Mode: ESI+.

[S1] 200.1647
81.0701 99% = C6H9+; 85.0650 52% = C5H9O+; 95.0857 100% = C7H11+; 105.0700 16% = C8H9+ (loss of C3H13NO2); 123.1169 15% = C9H15+ (loss of C2H7NO2); 137.1327 16% = C10H17+ (loss of CH5NO2); 147.1170 66% = C11H15+ (loss of 2 H2O + NH3); 165.1276 43% = C11H17O+ (loss of H2O + NH3); 182.1541 43% = C11H20NO+ (loss of H2O); 183.1381 26% = C11H19O2+ (loss of NH3)
Identity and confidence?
Composition C11H22NO2+; not identified further. Estimated probability 0.96. Retention time: 6.2 min.

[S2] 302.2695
88.0759 5% = C4H10NO+; 95.0857 6% = C7H11+; 106.0864 7% = C4H12NO2+; 109.1014 5% = C8H13+; 123.0805 6% = C8H11O+; 141.0913 4% = C8H13O2+; 209.1174 14%; 267.1593 8%; 284.2586 29% = C17H34NO2+ (loss of H2O); 302.2694 100% = C17H36NO3+ precursor
Best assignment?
Composition C17H36NO3+; not identified further. Estimated probability 1.00. Retention time: 6.0 min.

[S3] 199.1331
93.0701 16% = C7H9+; 97.0649 28% = C6H9O+; 119.0857 46% = C9H11+ (loss of C2H8O3); 121.1013 100% = C9H13+ (loss of C2H6O3); 123.0805 41% = C8H11O+ (loss of C3H8O2); 135.1169 17% = C10H15+ (loss of CH2O2 + H2O); 139.1118 27% = C9H15O+ (loss of C2H4O2); 145.1014 34% = C11H13+ (loss of 3 H2O); 163.1120 45% = C11H15O+ (loss of 2 H2O); 181.1225 33% = C11H17O2+ (loss of H2O)
What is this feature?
C11H19O3+; most likely C11H18O3 as [M+H]+. No structure assigned. Estimated probability 0.89. Retention time: 6.0 min.

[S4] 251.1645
85.0650 17% = C5H9O+; 93.0700 37% = C7H9+; 111.0806 36% = C7H11O+; 123.0805 21% = C8H11O+; 133.1013 39% = C10H13+; 151.1120 27% = C10H15O+; 169.1225 90% = C10H17O2+ (loss of C5H6O); 175.1120 18% = C12H15O+ (loss of C3H8O2); 233.1538 32% = C15H21O2+ (loss of H2O); 251.1644 100% = C15H23O3+ precursor
Which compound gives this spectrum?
Composition C15H23O3+; not identified further. Estimated probability 1.00. Retention time: 6.3 min.

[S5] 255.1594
109.1013 69% = C8H13+; 123.0805 53% = C8H11O+; 133.1012 64% = C10H13+; 151.1120 57% = C10H15O+; 159.1170 99% = C12H15+ (loss of C2H8O4); 173.1329 58% = C13H17+ (loss of CH6O4); 177.1276 58% = C12H17O+ (loss of C2H6O3); 191.1432 57% = C13H19O+ (loss of CH2O2 + H2O); 209.1537 86% = C13H21O2+ (loss of CH2O2); 219.1382 100% = C14H19O2+ (loss of 2 H2O)
Best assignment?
C14H23O4+; most likely C14H22O4 as [M+H]+. No structure assigned. Estimated probability 0.86. Retention time: 6.2 min.

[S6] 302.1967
113.0598 43% = C6H9O2+; 123.0805 20% = C8H11O+; 161.1332 13% = C12H17+; 202.1803 45% = C11H24NO2+; 209.1174 100% = C12H17O3+ (loss of C3H11NO2); 221.1537 17% = C14H21O2+ (loss of CH7NO3); 227.1284 13% = C12H19O4+ (loss of C3H9NO); 231.1377 20% = C15H19O2+ (loss of H9NO3); 249.1487 30% = C15H21O3+ (loss of 2 H2O + NH3); 267.1596 59% = C15H23O4+ (loss of H2O + NH3)
Which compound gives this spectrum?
Composition C15H28NO5+; not identified further. Estimated probability 1.00. Retention time: 6.4 min.

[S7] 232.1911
88.0759 100% = C4H10NO+; 95.0856 9% = C7H11+; 97.0649 16% = C6H9O+; 99.0442 5% = C5H7O2+; 106.0864 15% = C4H12NO2+; 109.1013 4% = C8H13+; 171.1381 69% = C10H19O2+ (loss of C2H7NO); 232.1910 28% = C12H26NO3+ precursor
What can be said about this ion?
C12H26NO3+; most likely C12H25NO3 as [M+H]+. No structure assigned. Likely class: Fatty Acyls. Estimated probability 0.97. Retention time: 5.7 min.
Ranked candidates for C12H25NO3 [M+H]+: N,N-bis(2-hydroxyethyl)octanamide, CCCCCCCC(=O)N(CCO)CCO: 0.41; 2-(2-hydroxyethylamino)ethyl octanoate, CCCCCCCC(=O)OCCNCCO: 0.20; something else: 0.39

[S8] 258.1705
95.0856 13% = C7H11+; 111.0806 53% = C7H11O+; 113.0598 100% = C6H9O2+; 121.1014 10% = C9H13+; 177.1275 11% = C12H17O+ (loss of CH7NO3); 195.1382 12% = C12H19O2+ (loss of CH5NO2); 195.1746 16%; 205.1225 10% = C13H17O2+ (loss of 2 H2O + NH3); 223.1332 52% = C13H19O3+ (loss of H2O + NH3); 241.1437 39% = C13H21O4+ (loss of NH3)
Identity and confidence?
Composition C13H24NO4+; not identified further. Likely class: Lactones. Estimated probability 1.00. Retention time: 6.2 min.

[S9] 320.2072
95.0857 20% = C7H11+; 97.0649 81% = C6H9O+; 99.0443 22% = C5H7O2+; 99.0806 44% = C6H11O+; 101.0599 25% = C5H9O2+; 111.0807 14% = C7H11O+; 113.0598 100% = C6H9O2+; 123.0806 36% = C8H11O+; 125.0962 10% = C8H13O+; 127.0755 48% = C7H11O2+
Best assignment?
Composition C15H30NO6+; not identified further. Estimated probability 0.99. Retention time: 5.9 min.

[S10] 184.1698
83.0857 45% = C6H11+; 96.0812 22% = C6H10N+ (loss of C5H12O); 97.0649 28% = C6H9O+ (loss of C5H13N); 107.0857 30% = C8H11+ (loss of C3H11NO); 113.1074 48%; 114.0916 23% = C6H12NO+ (loss of C5H10); 121.1014 22% = C9H13+ (loss of C2H9NO); 149.1327 100% = C11H17+ (loss of H2O + NH3); 167.1431 66% = C11H19O+ (loss of NH3); 184.1687 82% = C11H22NO+ precursor
Best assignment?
Composition C11H22NO+; not identified further. Estimated probability 1.00. Retention time: 6.4 min.
Ranked candidates for C11H23NO2 [M+H-H2O]+: 3-hydroxyundecanamide, CCCCCCCCC(O)CC(N)=O: 0.05; something else: 0.95

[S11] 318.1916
81.0701 26% = C6H9+; 95.0856 71% = C7H11+; 97.0649 78% = C6H9O+; 99.0442 64% = C5H7O2+; 101.0598 36% = C5H9O2+; 115.0754 39% = C6H11O2+; 161.1326 56% = C12H17+; 179.1432 45% = C12H19O+; 197.1537 27% = C12H21O2+; 214.1804 100% = C12H24NO2+
What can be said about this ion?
Best ion formula, uncertain: C15H28NO6+. Estimated probability 0.86. Retention time: 6.2 min.

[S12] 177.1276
91.0543 5% = C7H7+ (loss of C5H10O); 119.0857 25% = C9H11+ (loss of C3H6O); 133.1013 6% = C10H13+ (loss of C2H4O); 135.0806 13% = C9H11O+ (loss of C3H6); 137.0962 29% = C9H13O+ (loss of C3H4); 149.0235 17%; 149.0963 6% = C10H13O+ (loss of C2H4); 149.1327 12% = C11H17+ (loss of CO); 161.0962 10% = C11H13O+ (loss of CH4); 177.1276 100% = C12H17O+ precursor
What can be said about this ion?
Composition C12H17O+; not identified further. Estimated probability 0.98. Retention time: 5.7 min.

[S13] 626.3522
87.0443 11% = C4H7O2+; 89.0599 100% = C4H9O2+; 107.0260 82% = C4H8ClO+; 133.0861 62% = C6H13O3+; 151.0523 57% = C6H12ClO2+; 177.1124 14% = C8H17O4+; 195.0785 30% = C8H16ClO3+; 609.3249 6% = C26H54ClO13+ (loss of NH3)
What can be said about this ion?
C26H57ClNO13+; most likely C26H53ClO13 as [M+NH4]+. No structure assigned. Likely class: Organooxygen compounds. Estimated probability 0.98. Retention time: 5.7 min.
Ranked candidates for C26H53ClO13 [M+NH4]+: OCCOCCOCCOCCOCCOCCOCCOCCOCCOCCOCCOCCOCCCl: 0.43; something else: 0.57

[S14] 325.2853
124.1122 5% = C8H14N+; 136.1122 58% = C9H14N+; 154.1228 19% = C9H16NO+; 184.1697 8% = C11H22NO+; 267.2433 15% = C16H31N2O+ (loss of C3H6O); 307.2747 93% = C19H35N2O+ (loss of H2O); 325.2852 100% = C19H37N2O2+ precursor
Best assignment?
C19H37N2O2+; most likely C19H36N2O2 as [M+H]+. No structure assigned. Estimated probability 0.84. Retention time: 6.3 min.

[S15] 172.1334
81.0701 5% = C6H9+ (loss of C3H9NO2); 83.0858 5% = C6H11+ (loss of C3H7NO2); 95.0856 7% = C7H11+ (loss of C2H7NO2); 109.1013 100% = C8H13+ (loss of CH5NO2); 111.0806 5% = C7H11O+ (loss of C2H7NO); 119.0857 8% = C9H11+ (loss of 2 H2O + NH3); 137.0962 7% = C9H13O+ (loss of H2O + NH3); 155.1068 21% = C9H15O2+ (loss of NH3)
Best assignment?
C9H18NO2+; most likely C9H14O2 as [M+NH4]+. No structure assigned. Estimated probability 0.83. Retention time: 5.7 min.

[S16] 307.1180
217.0498 100% = C12H9O4+ (loss of C4H10O2); 289.1073 42% = C16H17O5+ (loss of H2O); 307.1180 19% = C16H19O6+ precursor
Annotation?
C16H19O6+; most likely C16H18O6 as [M+H]+. No structure assigned. Estimated probability 0.94. Retention time: 6.5 min.

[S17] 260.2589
83.0858 7% = C6H11+; 95.0856 3% = C7H11+; 97.1014 7% = C7H13+; 99.0442 10%; 100.0474 5%; 113.0599 4%; 165.0912 4%; 225.1489 15%; 242.2482 55% = C15H32NO+ (loss of H2O); 260.2588 100% = C15H34NO2+ precursor
What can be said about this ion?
Composition C15H34NO2+; not identified further. Estimated probability 1.00. Retention time: 6.2 min.

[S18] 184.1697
83.0858 57% = C6H11+; 93.0700 22% = C7H9+ (loss of C4H13NO); 97.0650 22% = C6H9O+ (loss of C5H13N); 100.0758 23% = C5H10NO+ (loss of C6H12); 107.0856 25% = C8H11+ (loss of C3H11NO); 111.0805 20% = C7H11O+ (loss of C4H11N); 114.0916 22% = C6H12NO+ (loss of C5H10); 149.1327 100% = C11H17+ (loss of H2O + NH3); 167.1432 66% = C11H19O+ (loss of NH3); 184.1694 78% = C11H22NO+ precursor
What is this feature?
Composition C11H22NO+; not identified further. Estimated probability 1.00. Retention time: 5.8 min.

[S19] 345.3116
98.0965 15% = C6H12N+; 109.1012 33% = C8H13+; 127.1118 58% = C8H15O+; 130.1593 9% = C8H20N+; 156.1382 17% = C9H18NO+; 172.1695 11% = C10H22NO+; 184.1696 14% = C11H22NO+; 201.1963 92% = C11H25N2O+; 327.3029 21%; 345.3135 100% = C19H41N2O3+ precursor
Annotation?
Composition C19H41N2O3+; not identified further. Estimated probability 0.93. Retention time: 6.4 min.

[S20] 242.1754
95.0856 26% = C7H11+; 119.0857 19% = C9H11+; 133.1013 17% = C10H13+; 161.1327 100% = C12H17+ (loss of CH7NO3); 171.1170 23% = C13H15+ (loss of H9NO3); 179.1432 60% = C12H19O+ (loss of CH5NO2); 189.1276 38% = C13H17O+ (loss of 2 H2O + NH3); 207.1382 31% = C13H19O2+ (loss of H2O + NH3); 225.1487 36% = C13H21O3+ (loss of NH3); 242.1753 33% = C13H24NO3+ precursor
What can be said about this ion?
Composition C13H24NO3+; not identified further. Estimated probability 0.99. Retention time: 6.2 min.

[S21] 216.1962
81.0701 33% = C6H9+; 83.0857 50% = C6H11+; 95.0856 24% = C7H11+; 97.0649 18% = C6H9O+; 97.1013 41% = C7H13+; 107.0856 35% = C8H11+; 121.1013 29% = C9H13+ (loss of C3H13NO2); 163.1483 100% = C12H19+ (loss of 2 H2O + NH3); 181.1588 49% = C12H21O+ (loss of H2O + NH3); 198.1854 23% = C12H24NO+ (loss of H2O)
What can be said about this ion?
Composition C12H26NO2+; not identified further. Estimated probability 1.00. Retention time: 6.6 min.

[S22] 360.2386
97.0648 47% = C6H9O+; 99.0442 41% = C5H7O2+; 111.0802 25% = C7H11O+; 123.0805 100% = C8H11O+; 125.0596 24% = C7H9O2+; 137.0960 52% = C9H13O+; 139.0752 28% = C8H11O2+; 153.0912 23% = C9H13O2+; 155.1069 46% = C9H15O2+; 219.1384 28%
Identity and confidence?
C18H34NO6+; most likely C18H30O6 as [M+NH4]+. No structure assigned. Estimated probability 0.96. Retention time: 6.5 min.

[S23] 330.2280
107.0857 12% = C8H11+; 123.0806 100% = C8H11O+; 149.0961 14% = C10H13O+; 165.0909 14% = C10H13O2+; 169.0858 20% = C9H13O3+; 209.1173 13%; 267.1594 15% = C15H23O4+ (loss of C2H9NO); 277.1436 19%; 295.1543 38%; 313.1651 12%
What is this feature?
C17H32NO5+; most likely C17H28O5 as [M+NH4]+. No structure assigned. Estimated probability 0.95. Retention time: 5.9 min.

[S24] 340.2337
89.0599 4% = C4H9O2+; 99.0442 100% = C5H7O2+; 117.0911 39% = C6H13O2+; 129.0911 46% = C7H13O2+; 233.1389 4%; 310.2165 6%
Identity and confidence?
C15H34NO7+; most likely C15H30O7 as [M+NH4]+. No structure assigned. Estimated probability 0.94. Retention time: 6.1 min.
Ranked candidates for C15H30O7 [M+NH4]+: CCOCCOCCOCCC(=O)OCCOCCOCC (in silico): 0.20; something else: 0.80

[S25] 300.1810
177.1277 91% = C12H17O+; 195.1382 49% = C12H19O2+; 205.1228 52% = C13H17O2+ (loss of C2H9NO3); 219.1384 41% = C14H19O2+ (loss of CH7NO3); 223.1332 36% = C13H19O3+ (loss of C2H7NO2); 237.1490 100% = C14H21O3+ (loss of CH5NO2); 247.1333 43% = C15H19O3+ (loss of 2 H2O + NH3); 265.1439 80% = C15H21O4+ (loss of H2O + NH3); 282.2432 41%; 283.1530 64%
Identity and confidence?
C15H26NO5+; most likely C15H22O5 as [M+NH4]+. No structure assigned. Estimated probability 0.99. Retention time: 6.1 min.

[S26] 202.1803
83.0857 42% = C6H11+; 93.0700 24% = C7H9+; 97.0649 19% = C6H9O+; 107.0856 23% = C8H11+ (loss of C3H13NO2); 111.0805 19% = C7H11O+ (loss of C4H13NO); 121.1012 18% = C9H13+ (loss of C2H11NO2); 149.1326 100% = C11H17+ (loss of 2 H2O + NH3); 167.1431 52% = C11H19O+ (loss of H2O + NH3); 184.1697 19% = C11H22NO+ (loss of H2O); 202.1802 34% = C11H24NO2+ precursor
Which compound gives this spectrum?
Composition C11H24NO2+; not identified further. Estimated probability 1.00. Retention time: 5.8 min.

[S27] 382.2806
97.0649 26% = C6H9O+; 115.0755 100% = C6H11O2+; 117.0911 35% = C6H13O2+; 173.1176 4% = C9H17O3+; 175.1330 11% = C9H19O3+; 231.1594 8%
Identity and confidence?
C18H40NO7+; most likely C18H36O7 as [M+NH4]+. No structure assigned. Estimated probability 0.99. Retention time: 6.3 min.
Ranked candidates for C18H36O7 [M+NH4]+: CC(O)COC(C)COC(C)COC(C)COC(C)COCC1CO1 (in silico): 0.07; CC(O)COC(C)COCC(C)OCC(C)OCC1COC(C)(C)O1: 0.04; CC(=O)COCC(C)OCC(C)OCC(C)OCC(C)OCC(C)O (in silico): 0.03; something else: 0.86

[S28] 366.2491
89.0598 10% = C4H9O2+; 95.0856 14% = C7H11+; 97.0649 58% = C6H9O+; 99.0442 100% = C5H7O2+; 99.0806 14% = C6H11O+; 101.0599 31% = C5H9O2+; 113.0598 9% = C6H9O2+; 123.0805 22% = C8H11O+; 125.0601 9% = C7H9O2+; 131.0704 32% = C6H11O3+
Annotation?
C17H36NO7+; most likely C17H32O7 as [M+NH4]+. No structure assigned. Estimated probability 0.96. Retention time: 5.7 min.

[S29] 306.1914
79.0545 5% = C6H7+; 95.0492 4% = C6H7O+; 97.0649 21% = C6H9O+; 101.0599 14% = C5H9O2+; 111.0806 11% = C7H11O+; 113.0598 100% = C6H9O2+; 121.1013 13% = C9H13+; 191.1431 8% = C13H19O+
What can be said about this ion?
C14H28NO6+; most likely C14H24O6 as [M+NH4]+. No structure assigned. Estimated probability 0.94. Retention time: 6.5 min.

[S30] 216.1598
93.0700 6% = C7H9+; 97.0649 5% = C6H9O+; 107.0856 7% = C8H11+; 135.1169 28% = C10H15+ (loss of CH7NO3); 152.1435 26% = C10H18N+ (loss of CH2O2 + H2O); 153.1275 15% = C10H17O+ (loss of CH5NO2); 163.1119 5% = C11H15O+ (loss of 2 H2O + NH3); 170.1541 9% = C10H20NO+ (loss of CH2O2); 180.1384 16% = C11H18NO+ (loss of 2 H2O); 198.1490 100% = C11H20NO2+ (loss of H2O)
Which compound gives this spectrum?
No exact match. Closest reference: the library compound, CCCC(C)CC(CN)CC(=O)O ([M+H]+ 188.1645), shifted by +27.9949 (+CO). That gives C11H21NO3 ([M+H]+). The link is tentative. Retention time: 5.6 min.

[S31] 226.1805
81.0702 26% = C6H9+; 83.0859 21% = C6H11+; 95.0857 21% = C7H11+; 97.1013 18% = C7H13+; 107.0856 17% = C8H11+; 121.1013 14% = C9H13+; 163.1481 32% = C12H19+ (loss of CH5NO2); 180.1748 72% = C12H22N+ (loss of CH2O2); 208.1698 16% = C13H22NO+ (loss of H2O); 226.1804 100% = C13H24NO2+ precursor
What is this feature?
Composition C13H24NO2+; not identified further. Estimated probability 1.00. Retention time: 6.0 min.

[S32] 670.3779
87.0443 15% = C4H7O2+; 89.0599 100% = C4H9O2+; 107.0259 83% = C4H8ClO+; 117.0910 6% = C6H13O2+; 133.0860 57% = C6H13O3+; 151.0522 49% = C6H12ClO2+; 177.1124 13% = C8H17O4+; 195.0783 28% = C8H16ClO3+; 670.3757 4% = C28H61ClNO14+ precursor
Which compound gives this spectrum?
C28H61ClNO14+; most likely C28H57ClO14 as [M+NH4]+. No structure assigned. Estimated probability 0.97. Retention time: 5.8 min.
Ranked candidates for C28H57ClO14 [M+NH4]+: OCCOCCOCCOCCOCCOCCOCCOCCOCCOCCOCCOCCOCCOCCCl: 0.47; something else: 0.53

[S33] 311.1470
97.0648 23% = C6H9O+; 107.0856 20% = C8H11+; 111.0805 19% = C7H11O+; 123.0418 74% = C5H8NaO2+; 123.0803 32% = C8H11O+; 137.0574 29% = C6H10NaO2+; 197.0785 29% = C8H14NaO4+; 209.1172 27% = C12H17O3+; 237.1113 60%; 311.1468 100% = C14H24NaO6+ precursor
Best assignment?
C14H24NaO6+; most likely C14H24O6 as [M+Na]+. No structure assigned. Another ion of the same compound would help confirm this. Estimated probability 0.91. Retention time: 6.4 min.

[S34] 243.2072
81.0701 5% = C6H9+; 83.0857 4% = C6H11+; 95.0856 5% = C7H11+; 121.1013 4% = C9H13+; 131.0813 5% = C5H11N2O2+; 163.1483 10% = C12H19+ (loss of CH8N2O2); 180.1749 25% = C12H22N+ (loss of CH5NO2); 208.1698 11% = C13H22NO+ (loss of H2O + NH3); 226.1804 100% = C13H24NO2+ (loss of NH3); 243.2070 62% = C13H27N2O2+ precursor
Identity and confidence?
C13H27N2O2+; most likely C13H26N2O2 as [M+H]+. No structure assigned. Likely class: Fatty Acyls. Estimated probability 0.89. Retention time: 6.0 min.
Ranked candidates for C13H26N2O2 [M+H]+: tridecanediamide, NC(=O)CCCCCCCCCCCC(N)=O: 0.39; something else: 0.61

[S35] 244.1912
81.0702 53% = C6H9+; 95.0858 29% = C7H11+; 107.0857 27% = C8H11+; 121.1012 27% = C9H13+; 133.1013 87% = C10H13+; 149.1327 30% = C11H17+ (loss of C2H9NO3); 163.1484 28% = C12H19+ (loss of CH7NO3); 173.1327 52% = C13H17+ (loss of H9NO3); 191.1432 31% = C13H19O+ (loss of 2 H2O + NH3); 209.1539 100% = C13H21O2+ (loss of H2O + NH3)
Identity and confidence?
C13H26NO3+; most likely C13H22O3 as [M+NH4]+. No structure assigned. Estimated probability 0.94. Retention time: 6.1 min.
Ranked candidates for C13H22O3 [M+NH4]+: tridecane-2,7,12-trione, CC(=O)CCCCC(=O)CCCCC(C)=O: 0.14; something else: 0.86

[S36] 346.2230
93.0701 27% = C7H9+; 97.0650 66% = C6H9O+; 99.0442 100% = C5H7O2+; 101.0600 32% = C5H9O2+; 107.0859 32% = C8H11+; 109.0650 27% = C7H9O+; 111.0805 38% = C7H11O+; 113.0597 26% = C6H9O2+; 123.0807 73% = C8H11O+; 169.0861 26% = C9H13O3+
Which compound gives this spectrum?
Composition C17H32NO6+; not identified further. Estimated probability 0.96. Retention time: 6.0 min.

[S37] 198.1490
81.0701 17% = C6H9+; 93.0700 27% = C7H9+; 97.0649 21% = C6H9O+; 107.0856 32% = C8H11+ (loss of C3H9NO2); 135.1169 89% = C10H15+ (loss of CH5NO2); 152.1435 82% = C10H18N+ (loss of CH2O2); 153.1275 39% = C10H17O+ (loss of CH3NO); 170.1541 17% = C10H20NO+ (loss of CO); 180.1384 22% = C11H18NO+ (loss of H2O); 198.1489 100% = C11H20NO2+ precursor
Annotation?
Composition C11H20NO2+; not identified further. Estimated probability 1.00. Retention time: 5.6 min.

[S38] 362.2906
88.0758 29% = C4H10NO+; 106.0864 37% = C4H12NO2+; 118.0864 46% = C5H12NO2+; 123.0805 21% = C8H11O+; 200.2016 17% = C12H26NO+; 246.2075 17% = C13H28NO3+; 260.2224 27% = C14H30NO3+; 274.2380 100% = C15H32NO3+ (loss of C4H8O2); 276.2176 34% = C14H30NO4+ (loss of C5H10O); 362.2912 71% = C19H40NO5+ precursor
Identity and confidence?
Composition C19H40NO5+; not identified further. Estimated probability 0.98. Retention time: 5.7 min.

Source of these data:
Source given for the study: Ocean Environmental Samples
Mass spectrometer: Q Exactive
Method: Q Exactive LC-MS
Title: 220420 PlumesBlooms EnvMetabOrbi
Tags: Ocean
Repository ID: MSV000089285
